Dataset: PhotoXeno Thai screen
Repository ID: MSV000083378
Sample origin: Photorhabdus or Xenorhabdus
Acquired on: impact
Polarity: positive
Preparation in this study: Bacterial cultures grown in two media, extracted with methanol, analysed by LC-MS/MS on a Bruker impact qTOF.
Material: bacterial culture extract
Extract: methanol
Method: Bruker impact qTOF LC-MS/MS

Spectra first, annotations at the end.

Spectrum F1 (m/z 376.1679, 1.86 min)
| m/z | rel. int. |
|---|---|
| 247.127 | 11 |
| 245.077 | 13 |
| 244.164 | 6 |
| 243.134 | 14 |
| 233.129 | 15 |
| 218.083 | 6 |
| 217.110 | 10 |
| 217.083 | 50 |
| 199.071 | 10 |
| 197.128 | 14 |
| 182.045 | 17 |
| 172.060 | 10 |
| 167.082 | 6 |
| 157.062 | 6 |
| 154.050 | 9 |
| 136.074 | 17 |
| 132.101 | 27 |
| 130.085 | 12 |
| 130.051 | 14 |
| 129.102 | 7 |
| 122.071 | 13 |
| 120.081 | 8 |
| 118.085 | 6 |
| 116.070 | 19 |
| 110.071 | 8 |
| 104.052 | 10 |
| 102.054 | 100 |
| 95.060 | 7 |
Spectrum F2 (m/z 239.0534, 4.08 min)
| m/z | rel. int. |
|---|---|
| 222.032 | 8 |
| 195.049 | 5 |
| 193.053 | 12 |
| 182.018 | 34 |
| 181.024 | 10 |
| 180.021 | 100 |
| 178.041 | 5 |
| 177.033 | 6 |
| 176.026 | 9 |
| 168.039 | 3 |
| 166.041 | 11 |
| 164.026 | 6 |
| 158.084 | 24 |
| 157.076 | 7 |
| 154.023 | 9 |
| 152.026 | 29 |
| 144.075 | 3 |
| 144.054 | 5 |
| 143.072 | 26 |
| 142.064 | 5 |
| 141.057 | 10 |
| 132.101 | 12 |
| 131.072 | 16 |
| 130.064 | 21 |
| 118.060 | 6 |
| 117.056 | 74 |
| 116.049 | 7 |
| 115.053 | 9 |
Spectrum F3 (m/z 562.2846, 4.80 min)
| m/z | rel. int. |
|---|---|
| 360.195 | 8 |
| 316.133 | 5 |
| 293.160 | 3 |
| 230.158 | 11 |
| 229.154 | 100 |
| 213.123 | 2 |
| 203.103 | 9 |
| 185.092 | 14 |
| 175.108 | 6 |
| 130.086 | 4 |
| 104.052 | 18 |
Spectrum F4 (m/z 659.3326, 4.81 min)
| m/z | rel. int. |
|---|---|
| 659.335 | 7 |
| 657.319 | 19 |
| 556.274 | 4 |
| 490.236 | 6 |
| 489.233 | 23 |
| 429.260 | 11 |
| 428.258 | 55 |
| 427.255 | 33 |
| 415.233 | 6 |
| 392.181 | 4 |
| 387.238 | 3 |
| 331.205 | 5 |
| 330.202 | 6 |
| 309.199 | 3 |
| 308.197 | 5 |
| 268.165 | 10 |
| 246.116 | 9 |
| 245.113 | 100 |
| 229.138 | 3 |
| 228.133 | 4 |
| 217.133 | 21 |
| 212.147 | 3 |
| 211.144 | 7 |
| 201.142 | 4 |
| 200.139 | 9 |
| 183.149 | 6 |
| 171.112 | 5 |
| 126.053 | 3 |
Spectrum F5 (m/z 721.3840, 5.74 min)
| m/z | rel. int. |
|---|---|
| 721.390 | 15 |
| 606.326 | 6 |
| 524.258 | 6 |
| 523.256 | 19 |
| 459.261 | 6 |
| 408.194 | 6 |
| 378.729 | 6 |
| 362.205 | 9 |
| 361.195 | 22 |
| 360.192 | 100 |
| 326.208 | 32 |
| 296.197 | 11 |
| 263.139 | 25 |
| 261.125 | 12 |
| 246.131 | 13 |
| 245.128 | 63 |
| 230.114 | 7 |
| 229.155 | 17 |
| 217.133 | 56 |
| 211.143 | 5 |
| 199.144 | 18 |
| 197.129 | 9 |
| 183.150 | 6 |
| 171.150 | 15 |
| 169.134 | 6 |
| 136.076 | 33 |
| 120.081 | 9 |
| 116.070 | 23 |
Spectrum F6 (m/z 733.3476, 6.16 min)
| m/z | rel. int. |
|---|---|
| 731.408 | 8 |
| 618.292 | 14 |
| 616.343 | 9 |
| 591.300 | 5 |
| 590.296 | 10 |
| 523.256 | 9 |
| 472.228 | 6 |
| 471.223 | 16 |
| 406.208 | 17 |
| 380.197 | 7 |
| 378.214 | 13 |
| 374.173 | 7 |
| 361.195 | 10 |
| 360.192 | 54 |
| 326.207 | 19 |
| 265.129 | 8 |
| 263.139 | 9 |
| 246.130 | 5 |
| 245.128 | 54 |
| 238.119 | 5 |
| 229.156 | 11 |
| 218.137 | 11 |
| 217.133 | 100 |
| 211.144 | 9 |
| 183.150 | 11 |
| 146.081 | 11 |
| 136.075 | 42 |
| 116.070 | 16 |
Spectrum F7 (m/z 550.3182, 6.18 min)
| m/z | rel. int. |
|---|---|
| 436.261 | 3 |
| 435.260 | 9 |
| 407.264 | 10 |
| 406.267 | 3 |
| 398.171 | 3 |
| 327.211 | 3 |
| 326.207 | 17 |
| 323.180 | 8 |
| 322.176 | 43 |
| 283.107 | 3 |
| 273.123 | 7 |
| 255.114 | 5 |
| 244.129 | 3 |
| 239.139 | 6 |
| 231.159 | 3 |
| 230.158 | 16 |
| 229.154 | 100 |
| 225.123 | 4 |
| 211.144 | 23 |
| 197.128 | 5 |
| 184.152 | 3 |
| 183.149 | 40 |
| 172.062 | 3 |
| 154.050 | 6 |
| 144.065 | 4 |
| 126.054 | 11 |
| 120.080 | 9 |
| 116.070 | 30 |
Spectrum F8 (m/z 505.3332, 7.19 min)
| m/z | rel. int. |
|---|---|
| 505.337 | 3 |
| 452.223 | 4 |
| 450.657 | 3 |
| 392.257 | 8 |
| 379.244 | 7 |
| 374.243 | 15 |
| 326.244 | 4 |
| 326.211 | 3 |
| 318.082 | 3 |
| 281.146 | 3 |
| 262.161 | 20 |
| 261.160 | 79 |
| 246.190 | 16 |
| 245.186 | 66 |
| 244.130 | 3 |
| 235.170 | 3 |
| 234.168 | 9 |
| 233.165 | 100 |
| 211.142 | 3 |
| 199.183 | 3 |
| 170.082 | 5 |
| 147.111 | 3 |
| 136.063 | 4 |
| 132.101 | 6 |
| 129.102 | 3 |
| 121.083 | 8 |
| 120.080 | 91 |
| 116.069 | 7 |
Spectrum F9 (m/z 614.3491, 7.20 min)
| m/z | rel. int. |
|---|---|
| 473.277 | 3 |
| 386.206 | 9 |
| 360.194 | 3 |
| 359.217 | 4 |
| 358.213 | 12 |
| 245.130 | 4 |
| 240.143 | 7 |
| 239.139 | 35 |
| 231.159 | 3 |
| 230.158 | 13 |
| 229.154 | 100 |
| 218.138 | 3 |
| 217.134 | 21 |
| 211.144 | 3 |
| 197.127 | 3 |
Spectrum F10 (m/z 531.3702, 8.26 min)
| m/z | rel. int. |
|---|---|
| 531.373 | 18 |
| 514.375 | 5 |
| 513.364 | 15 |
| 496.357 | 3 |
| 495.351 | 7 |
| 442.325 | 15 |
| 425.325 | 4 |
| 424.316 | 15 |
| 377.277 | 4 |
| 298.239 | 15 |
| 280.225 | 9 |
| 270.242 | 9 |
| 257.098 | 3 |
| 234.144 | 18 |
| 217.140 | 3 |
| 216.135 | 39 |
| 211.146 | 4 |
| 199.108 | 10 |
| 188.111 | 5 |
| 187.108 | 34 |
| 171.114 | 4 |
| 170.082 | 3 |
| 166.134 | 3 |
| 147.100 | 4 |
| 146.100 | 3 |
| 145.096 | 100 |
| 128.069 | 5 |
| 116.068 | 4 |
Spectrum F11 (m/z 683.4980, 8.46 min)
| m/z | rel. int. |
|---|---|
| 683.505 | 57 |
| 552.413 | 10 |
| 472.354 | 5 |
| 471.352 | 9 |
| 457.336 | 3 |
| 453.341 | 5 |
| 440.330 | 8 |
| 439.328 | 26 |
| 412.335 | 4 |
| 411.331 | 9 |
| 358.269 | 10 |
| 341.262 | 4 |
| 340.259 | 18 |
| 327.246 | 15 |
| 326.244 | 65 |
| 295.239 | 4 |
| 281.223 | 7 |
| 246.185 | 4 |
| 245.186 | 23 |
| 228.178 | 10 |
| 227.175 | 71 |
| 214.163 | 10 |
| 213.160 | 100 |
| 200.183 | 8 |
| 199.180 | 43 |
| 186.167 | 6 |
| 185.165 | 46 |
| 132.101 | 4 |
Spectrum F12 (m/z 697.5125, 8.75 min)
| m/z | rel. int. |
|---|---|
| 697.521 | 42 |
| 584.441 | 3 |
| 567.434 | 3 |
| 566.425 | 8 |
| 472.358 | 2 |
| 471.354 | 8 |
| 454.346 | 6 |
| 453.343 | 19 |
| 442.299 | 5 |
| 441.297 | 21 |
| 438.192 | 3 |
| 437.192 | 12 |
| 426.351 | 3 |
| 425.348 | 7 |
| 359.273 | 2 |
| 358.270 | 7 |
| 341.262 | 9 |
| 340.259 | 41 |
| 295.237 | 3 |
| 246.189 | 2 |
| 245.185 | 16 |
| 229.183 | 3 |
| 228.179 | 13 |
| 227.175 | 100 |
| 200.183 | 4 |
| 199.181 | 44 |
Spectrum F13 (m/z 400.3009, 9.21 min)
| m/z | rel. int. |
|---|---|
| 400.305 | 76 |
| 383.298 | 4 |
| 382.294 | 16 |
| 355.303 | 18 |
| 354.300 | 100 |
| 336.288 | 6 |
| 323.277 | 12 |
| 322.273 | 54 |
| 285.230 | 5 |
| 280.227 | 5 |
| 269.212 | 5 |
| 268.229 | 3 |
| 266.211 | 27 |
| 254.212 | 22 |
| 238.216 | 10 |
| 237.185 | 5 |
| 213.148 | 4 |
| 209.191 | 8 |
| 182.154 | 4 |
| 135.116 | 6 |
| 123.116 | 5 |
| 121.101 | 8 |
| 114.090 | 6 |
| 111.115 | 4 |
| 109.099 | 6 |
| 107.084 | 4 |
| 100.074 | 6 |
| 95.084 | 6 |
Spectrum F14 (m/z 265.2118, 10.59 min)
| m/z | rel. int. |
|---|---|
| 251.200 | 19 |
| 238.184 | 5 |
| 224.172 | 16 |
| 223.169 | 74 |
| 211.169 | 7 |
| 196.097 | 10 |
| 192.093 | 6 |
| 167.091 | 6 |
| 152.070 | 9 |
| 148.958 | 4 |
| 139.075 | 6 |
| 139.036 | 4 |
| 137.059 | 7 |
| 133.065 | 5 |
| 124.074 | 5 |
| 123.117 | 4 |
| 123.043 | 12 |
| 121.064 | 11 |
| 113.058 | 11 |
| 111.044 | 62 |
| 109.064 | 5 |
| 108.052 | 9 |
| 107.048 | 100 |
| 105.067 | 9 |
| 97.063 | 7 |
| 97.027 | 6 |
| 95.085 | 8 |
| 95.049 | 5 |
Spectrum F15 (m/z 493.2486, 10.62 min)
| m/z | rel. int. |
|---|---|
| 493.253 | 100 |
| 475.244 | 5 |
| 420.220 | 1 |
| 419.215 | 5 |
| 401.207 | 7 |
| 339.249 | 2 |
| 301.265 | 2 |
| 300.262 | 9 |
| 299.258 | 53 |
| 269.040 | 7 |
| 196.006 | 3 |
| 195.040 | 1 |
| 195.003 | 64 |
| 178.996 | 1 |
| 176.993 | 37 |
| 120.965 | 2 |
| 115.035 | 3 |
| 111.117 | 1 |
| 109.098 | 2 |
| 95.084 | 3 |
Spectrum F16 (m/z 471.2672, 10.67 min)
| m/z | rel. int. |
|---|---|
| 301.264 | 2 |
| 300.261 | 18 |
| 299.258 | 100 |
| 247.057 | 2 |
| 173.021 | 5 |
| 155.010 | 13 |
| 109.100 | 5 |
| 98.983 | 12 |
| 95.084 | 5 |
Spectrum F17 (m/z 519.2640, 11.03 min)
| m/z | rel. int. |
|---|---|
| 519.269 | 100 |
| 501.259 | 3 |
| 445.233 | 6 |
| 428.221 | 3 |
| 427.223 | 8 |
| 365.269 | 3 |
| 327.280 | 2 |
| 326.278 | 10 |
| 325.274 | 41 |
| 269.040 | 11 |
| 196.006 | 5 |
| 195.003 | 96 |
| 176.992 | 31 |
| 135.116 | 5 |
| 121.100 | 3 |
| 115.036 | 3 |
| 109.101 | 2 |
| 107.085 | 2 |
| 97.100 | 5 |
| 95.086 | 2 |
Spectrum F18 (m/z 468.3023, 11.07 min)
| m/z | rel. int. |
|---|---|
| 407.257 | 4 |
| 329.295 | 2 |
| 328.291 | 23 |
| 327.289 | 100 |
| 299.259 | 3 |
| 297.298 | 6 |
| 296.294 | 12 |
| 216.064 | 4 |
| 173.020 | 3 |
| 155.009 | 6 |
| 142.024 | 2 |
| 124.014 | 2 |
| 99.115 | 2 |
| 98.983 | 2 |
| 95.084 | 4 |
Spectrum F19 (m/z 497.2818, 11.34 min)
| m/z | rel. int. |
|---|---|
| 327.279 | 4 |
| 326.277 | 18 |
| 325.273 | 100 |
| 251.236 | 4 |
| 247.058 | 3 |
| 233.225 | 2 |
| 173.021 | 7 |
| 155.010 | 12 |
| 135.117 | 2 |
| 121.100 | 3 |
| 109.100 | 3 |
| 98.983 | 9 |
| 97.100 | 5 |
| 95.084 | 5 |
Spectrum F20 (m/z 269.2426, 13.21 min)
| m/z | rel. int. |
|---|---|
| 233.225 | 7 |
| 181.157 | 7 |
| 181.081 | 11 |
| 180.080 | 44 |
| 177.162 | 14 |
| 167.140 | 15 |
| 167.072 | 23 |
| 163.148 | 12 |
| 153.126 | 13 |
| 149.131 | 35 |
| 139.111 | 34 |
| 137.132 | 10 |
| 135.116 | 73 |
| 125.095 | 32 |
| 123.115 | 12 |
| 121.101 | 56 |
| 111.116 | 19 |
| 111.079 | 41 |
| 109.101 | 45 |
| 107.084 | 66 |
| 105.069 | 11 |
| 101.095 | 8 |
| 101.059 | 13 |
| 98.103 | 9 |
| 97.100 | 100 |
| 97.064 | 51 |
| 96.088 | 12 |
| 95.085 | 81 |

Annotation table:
F1 (376.1679): C15H26N3O8+; most likely C15H25N3O8 as [M+H]+. No structure assigned.
F2 (239.0534): C11H12ClN2O2+; most likely C11H11ClN2O2 as [M+H]+. No structure assigned.
Candidates for C11H11ClN2O2 [M+H]+, with the chance of each: 13% NC(Cc1c[nH]c2cc(Cl)ccc12)C(=O)O | 11% NC(Cc1c[nH]c2c(Cl)cccc12)C(=O)O | 5% 2-amino-3-(4-chloro-1H-indol-3-yl)propanoic acid, NC(Cc1c[nH]c2cccc(Cl)c12)C(=O)O | 71% other
F3 (562.2846): C24H44N5O8S+; most likely C24H43N5O8S as [M+H]+. No structure assigned.
F4 (659.3326): Ion formula C30H48N6NaO9+; adduct and structure open. Another ion of the same compound would help confirm this.
F5 (721.3840): C38H53N6O8+; most likely C38H52N6O8 as [M+H]+. No structure assigned. Likely class: Polypeptides.
F6 (733.3476): C38H49N6O9+; most likely C38H48N6O9 as [M+H]+. No structure assigned.
F7 (550.3182): C27H44N5O7+; most likely C27H43N5O7 as [M+H]+. No structure assigned. Likely class: Polypeptides.
F8 (505.3332): C27H45N4O5+; most likely C27H44N4O5 as [M+H]+. No structure assigned.
F9 (614.3491): C32H48N5O7+; most likely C32H47N5O7 as [M+H]+. No structure assigned.
F10 (531.3702): C26H51N4O7+; most likely C26H50N4O7 as [M+H]+. No structure assigned.
F11 (683.4980): C35H67N6O7+; most likely C35H66N6O7 as [M+H]+. No structure assigned.
F12 (697.5125): C36H69N6O7+; most likely C36H68N6O7 as [M+H]+. No structure assigned. Likely class: Carboxylic acids and derivatives.
Candidates for C36H68N6O7 [M+H]+, with the chance of each: 33% CC(C)CC(N)C(=O)NC(CC(C)C)C(=O)NC(CC(C)C)C(=O)NC(CC(C)C)C(=O)NC(CC(C)C)C(=O)NC(CC(C)C)C(=O)O | 67% other
F13 (400.3009): C22H42NO5+; most likely C22H41NO5 as [M+H]+. No structure assigned. Likely class: Carboxylic acids and derivatives.
F14 (265.2118): Ion formula C17H29O2+; adduct and structure open.
F15 (493.2486): [M+Na]+ of LPG 15:0, C21H43O9P.
F16 (471.2672): [M+H]+ of LPG 15:0, C21H43O9P.
F17 (519.2640): C23H45NaO9P+; most likely C23H45O9P as [M+Na]+. No structure assigned. Likely class: Glycerophospholipids.
F18 (468.3023): Ion formula C22H47NO7P+; adduct and structure open. Likely class: Glycerophospholipids.
F19 (497.2818): C23H46O9P+; most likely C23H45O9P as [M+H]+. No structure assigned. Likely class: Glycerophospholipids.
F20 (269.2426): Ion formula C17H33O2+; adduct and structure open.
